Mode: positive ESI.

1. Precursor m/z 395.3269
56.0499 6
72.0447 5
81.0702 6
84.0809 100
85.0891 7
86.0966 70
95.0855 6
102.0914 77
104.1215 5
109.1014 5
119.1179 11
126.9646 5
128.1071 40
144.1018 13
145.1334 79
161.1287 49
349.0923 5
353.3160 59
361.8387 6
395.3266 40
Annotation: The ion is C23H43N2O3+. Confidence 0.93. Elutes at 292 s.
Peaks:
  395.3266: C23H43N2O3+ precursor
  353.3160: C21H41N2O2+
  161.1287: C7H17N2O2+
  145.1334: C7H17N2O+
  144.1018: C7H14NO2+
  128.1071: C7H14NO+
  119.1179: C5H15N2O+
  109.1014: C8H13+
  102.0914: C5H12NO+
  95.0855: C7H11+
  86.0966: C5H12N+
  84.0809: C5H10N+
  81.0702: C6H9+
  72.0447: C3H6NO+
  56.0499: C3H6N+

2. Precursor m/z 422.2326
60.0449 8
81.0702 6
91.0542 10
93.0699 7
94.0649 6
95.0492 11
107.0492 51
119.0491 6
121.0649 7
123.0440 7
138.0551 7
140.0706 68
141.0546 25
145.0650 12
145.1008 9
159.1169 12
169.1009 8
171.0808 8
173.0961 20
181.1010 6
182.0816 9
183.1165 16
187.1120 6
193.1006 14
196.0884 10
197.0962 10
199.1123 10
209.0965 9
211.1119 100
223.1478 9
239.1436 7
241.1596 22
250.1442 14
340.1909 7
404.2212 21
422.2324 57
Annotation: Tentative composition C26H32NO4+. Confidence 0.75. Elutes at 296 s.
Peaks:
  422.2324: C26H32NO4+ precursor
  404.2212: C26H30NO3+
  340.1909: C21H26NO3+
  250.1442: C14H20NO3+
  241.1596: C17H21O+
  239.1436: C17H19O+
  223.1478: C17H19+
  211.1119: C15H15O+
  209.0965: C15H13O+
  199.1123: C14H15O+
  197.0962: C14H13O+
  196.0884: C14H12O+•
  193.1006: C15H13+
  187.1120: C13H15O+
  183.1165: C14H15+
  182.0816: C9H12NO3+
  181.1010: C14H13+
  173.0961: C12H13O+
  171.0808: C12H11O+
  169.1009: C13H13+
  159.1169: C12H15+
  145.1008: C11H13+
  145.0650: C10H9O+
  141.0546: C7H9O3+
  140.0706: C7H10NO2+
  138.0551: C7H8NO2+
  123.0440: C7H7O2+
  121.0649: C8H9O+
  119.0491: C8H7O+
  107.0492: C7H7O+
  95.0492: C6H7O+
  94.0649: C6H8N+
  93.0699: C7H9+
  91.0542: C7H7+
  81.0702: C6H9+
  60.0449: C2H6NO+

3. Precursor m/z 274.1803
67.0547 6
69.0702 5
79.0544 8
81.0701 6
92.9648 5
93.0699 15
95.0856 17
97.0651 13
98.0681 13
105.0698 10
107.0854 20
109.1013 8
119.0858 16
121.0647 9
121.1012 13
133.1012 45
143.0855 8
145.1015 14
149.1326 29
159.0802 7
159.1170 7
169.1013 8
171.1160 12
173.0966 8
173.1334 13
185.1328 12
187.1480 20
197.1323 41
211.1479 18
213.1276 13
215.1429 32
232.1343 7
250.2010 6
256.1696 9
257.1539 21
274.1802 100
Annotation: The ion is C17H24NO2+. Confidence 0.96. Elutes at 291 s.
Peaks:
  274.1802: C17H24NO2+ precursor
  257.1539: C17H21O2+
  256.1696: C17H22NO+
  215.1429: C15H19O+
  213.1276: C15H17O+
  211.1479: C16H19+
  197.1323: C15H17+
  187.1480: C14H19+
  185.1328: C14H17+
  173.1334: C13H17+
  173.0966: C12H13O+
  171.1160: C13H15+
  169.1013: C13H13+
  159.1170: C12H15+
  159.0802: C11H11O+
  149.1326: C11H17+
  145.1015: C11H13+
  143.0855: C11H11+
  133.1012: C10H13+
  121.1012: C9H13+
  121.0647: C8H9O+
  119.0858: C9H11+
  109.1013: C8H13+
  107.0854: C8H11+
  105.0698: C8H9+
  97.0651: C6H9O+
  95.0856: C7H11+
  93.0699: C7H9+
  81.0701: C6H9+
  79.0544: C6H7+
  69.0702: C5H9+
  67.0547: C5H7+

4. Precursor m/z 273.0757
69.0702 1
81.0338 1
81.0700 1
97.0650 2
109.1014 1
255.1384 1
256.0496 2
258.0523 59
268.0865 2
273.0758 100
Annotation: Likely formula C15H12O5 ([M+H]+, ion C15H13O5+). Confidence 0.79. Elutes at 298 s.
Peaks:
  273.0758: C15H13O5+ precursor
  258.0523: C14H10O5+•

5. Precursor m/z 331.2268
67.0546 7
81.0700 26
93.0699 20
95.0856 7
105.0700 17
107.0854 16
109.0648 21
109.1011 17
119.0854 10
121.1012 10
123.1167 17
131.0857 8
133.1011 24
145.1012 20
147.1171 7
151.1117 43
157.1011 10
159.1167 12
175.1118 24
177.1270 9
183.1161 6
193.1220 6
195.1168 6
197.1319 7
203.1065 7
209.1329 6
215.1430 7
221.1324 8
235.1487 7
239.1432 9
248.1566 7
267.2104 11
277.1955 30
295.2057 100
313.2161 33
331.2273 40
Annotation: The ion is C21H31O3+. Confidence 0.99. Elutes at 290 s.
Peaks:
  331.2273: C21H31O3+ precursor
  313.2161: C21H29O2+
  295.2057: C21H27O+
  277.1955: C21H25+
  267.2104: C20H27+
  235.1487: C18H19+
  215.1430: C15H19O+
  203.1065: C13H15O2+
  197.1319: C15H17+
  193.1220: C12H17O2+
  183.1161: C14H15+
  177.1270: C12H17O+
  175.1118: C12H15O+
  159.1167: C12H15+
  157.1011: C12H13+
  151.1117: C10H15O+
  147.1171: C11H15+
  145.1012: C11H13+
  133.1011: C10H13+
  131.0857: C10H11+
  123.1167: C9H15+
  121.1012: C9H13+
  119.0854: C9H11+
  109.1011: C8H13+
  109.0648: C7H9O+
  107.0854: C8H11+
  105.0700: C8H9+
  95.0856: C7H11+
  93.0699: C7H9+
  81.0700: C6H9+
  67.0546: C5H7+

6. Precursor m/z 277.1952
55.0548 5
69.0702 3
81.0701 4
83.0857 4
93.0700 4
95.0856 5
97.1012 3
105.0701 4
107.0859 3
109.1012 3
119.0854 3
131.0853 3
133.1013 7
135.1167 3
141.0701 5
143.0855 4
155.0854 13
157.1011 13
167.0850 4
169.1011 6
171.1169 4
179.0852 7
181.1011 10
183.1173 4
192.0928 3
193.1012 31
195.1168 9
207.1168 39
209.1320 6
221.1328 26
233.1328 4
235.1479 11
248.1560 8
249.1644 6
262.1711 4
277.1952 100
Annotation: The ion is C21H25+. Confidence 1.00. Possibly an in-source product of scan 5. Elutes at 291 s.
Peaks:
  277.1952: C21H25+ precursor
  262.1711: C20H22+•
  249.1644: C19H21+
  248.1560: C19H20+•
  235.1479: C18H19+
  233.1328: C18H17+
  221.1328: C17H17+
  209.1320: C16H17+
  207.1168: C16H15+
  195.1168: C15H15+
  193.1012: C15H13+
  183.1173: C14H15+
  181.1011: C14H13+
  179.0852: C14H11+
  171.1169: C13H15+
  169.1011: C13H13+
  167.0850: C13H11+
  157.1011: C12H13+
  155.0854: C12H11+
  143.0855: C11H11+
  141.0701: C11H9+
  135.1167: C10H15+
  133.1013: C10H13+
  131.0853: C10H11+
  119.0854: C9H11+
  109.1012: C8H13+
  107.0859: C8H11+
  105.0701: C8H9+
  97.1012: C7H13+
  95.0856: C7H11+
  93.0700: C7H9+
  83.0857: C6H11+
  81.0701: C6H9+
  69.0702: C5H9+
  55.0548: C4H7+

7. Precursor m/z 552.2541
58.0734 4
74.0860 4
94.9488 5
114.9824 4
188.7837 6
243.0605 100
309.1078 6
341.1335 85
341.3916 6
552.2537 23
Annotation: Unassigned. Elutes at 299 s.

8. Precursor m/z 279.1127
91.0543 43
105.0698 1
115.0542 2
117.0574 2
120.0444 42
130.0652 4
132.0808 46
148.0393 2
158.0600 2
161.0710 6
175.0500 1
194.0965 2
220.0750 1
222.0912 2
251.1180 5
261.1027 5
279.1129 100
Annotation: Neutral formula C17H14N2O2 ([M+H]+); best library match 3-benzylidene-4-methyl-1H-1,4-benzodiazepine-2,5-dione, SMILES c1(C=C2C(=O)Nc3ccccc3C(=O)N2C)ccccc1. Elutes at 293 s.
Peaks:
  279.1129: C17H15N2O2+ precursor
  261.1027: C17H13N2O+
  251.1180: C16H15N2O+
  222.0912: C15H12NO+
  220.0750: C15H10NO+
  194.0965: C14H12N+
  175.0500: C9H7N2O2+
  161.0710: C9H9N2O+
  158.0600: C10H8NO+
  148.0393: C8H6NO2+
  132.0808: C9H10N+
  130.0652: C9H8N+
  120.0444: C7H6NO+
  115.0542: C9H7+
  105.0698: C8H9+
  91.0543: C7H7+ benzyl/tropylium

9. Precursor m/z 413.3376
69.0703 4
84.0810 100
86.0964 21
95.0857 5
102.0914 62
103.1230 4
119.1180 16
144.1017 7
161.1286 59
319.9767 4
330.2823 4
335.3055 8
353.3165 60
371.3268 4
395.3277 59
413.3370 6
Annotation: Likely formula C23H44N2O4 ([M+H]+, ion C23H45N2O4+). Likely class: Fatty Acyls. Confidence 0.95. Elutes at 300 s.
Peaks:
  413.3370: C23H45N2O4+ precursor
  395.3277: C23H43N2O3+
  371.3268: C21H43N2O3+
  353.3165: C21H41N2O2+
  335.3055: C21H39N2O+
  161.1286: C7H17N2O2+
  144.1017: C7H14NO2+
  119.1180: C5H15N2O+
  102.0914: C5H12NO+
  95.0857: C7H11+
  86.0964: C5H12N+
  84.0810: C5H10N+
  69.0703: C5H9+

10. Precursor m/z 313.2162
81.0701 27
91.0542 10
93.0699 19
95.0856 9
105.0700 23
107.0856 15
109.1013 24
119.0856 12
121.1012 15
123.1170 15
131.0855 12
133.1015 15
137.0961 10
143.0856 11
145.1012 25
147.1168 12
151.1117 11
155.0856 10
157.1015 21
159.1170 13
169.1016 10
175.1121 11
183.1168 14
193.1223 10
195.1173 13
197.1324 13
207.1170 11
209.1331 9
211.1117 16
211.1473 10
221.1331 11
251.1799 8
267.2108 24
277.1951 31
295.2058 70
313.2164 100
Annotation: The ion is C21H29O2+. Confidence 1.00. May be an in-source fragment of scan 5. Elutes at 290 s.
Peaks:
  313.2164: C21H29O2+ precursor
  295.2058: C21H27O+
  277.1951: C21H25+
  267.2108: C20H27+
  251.1799: C19H23+
  211.1473: C16H19+
  211.1117: C15H15O+
  209.1331: C16H17+
  197.1324: C15H17+
  195.1173: C15H15+
  193.1223: C12H17O2+
  183.1168: C14H15+
  175.1121: C12H15O+
  169.1016: C13H13+
  159.1170: C12H15+
  157.1015: C12H13+
  155.0856: C12H11+
  151.1117: C10H15O+
  147.1168: C11H15+
  145.1012: C11H13+
  143.0856: C11H11+
  137.0961: C9H13O+
  133.1015: C10H13+
  131.0855: C10H11+
  123.1170: C9H15+
  121.1012: C9H13+
  119.0856: C9H11+
  109.1013: C8H13+
  107.0856: C8H11+
  105.0700: C8H9+
  95.0856: C7H11+
  93.0699: C7H9+
  91.0542: C7H7+
  81.0701: C6H9+

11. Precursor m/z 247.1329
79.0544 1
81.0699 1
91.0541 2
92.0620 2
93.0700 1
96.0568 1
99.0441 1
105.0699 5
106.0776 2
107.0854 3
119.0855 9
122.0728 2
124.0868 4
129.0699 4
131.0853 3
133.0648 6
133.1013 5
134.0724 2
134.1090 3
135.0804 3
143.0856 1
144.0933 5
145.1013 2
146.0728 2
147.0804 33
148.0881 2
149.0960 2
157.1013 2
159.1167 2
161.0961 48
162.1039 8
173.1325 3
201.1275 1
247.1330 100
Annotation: The ion is C15H19O3+. Confidence 1.00. Elutes at 294 s.
Peaks:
  247.1330: C15H19O3+ precursor
  173.1325: C13H17+
  162.1039: C11H14O+•
  161.0961: C11H13O+
  147.0804: C10H11O+
  145.1013: C11H13+
  144.0933: C11H12+•
  135.0804: C9H11O+
  133.1013: C10H13+
  133.0648: C9H9O+
  131.0853: C10H11+
  129.0699: C10H9+
  119.0855: C9H11+
  107.0854: C8H11+
  105.0699: C8H9+
  91.0541: C7H7+

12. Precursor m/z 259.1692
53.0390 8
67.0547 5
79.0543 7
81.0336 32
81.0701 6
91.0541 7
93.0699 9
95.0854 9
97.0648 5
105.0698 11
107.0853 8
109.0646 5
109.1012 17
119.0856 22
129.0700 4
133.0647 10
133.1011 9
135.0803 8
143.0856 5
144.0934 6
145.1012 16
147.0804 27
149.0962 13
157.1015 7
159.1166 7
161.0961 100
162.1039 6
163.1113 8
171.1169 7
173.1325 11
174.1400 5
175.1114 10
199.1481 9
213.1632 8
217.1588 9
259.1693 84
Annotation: The ion is C17H23O2+. Confidence 1.00. Elutes at 298 s.
Peaks:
  259.1693: C17H23O2+ precursor
  217.1588: C15H21O+
  213.1632: C16H21+
  199.1481: C15H19+
  175.1114: C12H15O+
  173.1325: C13H17+
  171.1169: C13H15+
  163.1113: C11H15O+
  161.0961: C11H13O+
  159.1166: C12H15+
  157.1015: C12H13+
  149.0962: C10H13O+
  147.0804: C10H11O+
  145.1012: C11H13+
  143.0856: C11H11+
  135.0803: C9H11O+
  133.1011: C10H13+
  133.0647: C9H9O+
  129.0700: C10H9+
  119.0856: C9H11+
  109.1012: C8H13+
  109.0646: C7H9O+
  107.0853: C8H11+
  105.0698: C8H9+
  97.0648: C6H9O+
  95.0854: C7H11+
  93.0699: C7H9+
  91.0541: C7H7+
  81.0701: C6H9+
  81.0336: C5H5O+
  79.0543: C6H7+
  67.0547: C5H7+
  53.0390: C4H5+

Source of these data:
Mass spectrometer: Q Exactive
Preparation in this study: Natural product library plates analysed by LC-MS/MS, Q Exactive, positive ionisation mode.
Study design: A library of natural product samples arranged in multi-well plates was profiled by LC-MS/MS in positive mode on a Q Exactive for GNPS spectral library building. No treatment comparison is designed.
Sample: method: Q Exactive, positive mode; material: natural product library plate
Study: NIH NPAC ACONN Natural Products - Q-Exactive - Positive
Keywords: Natural Products
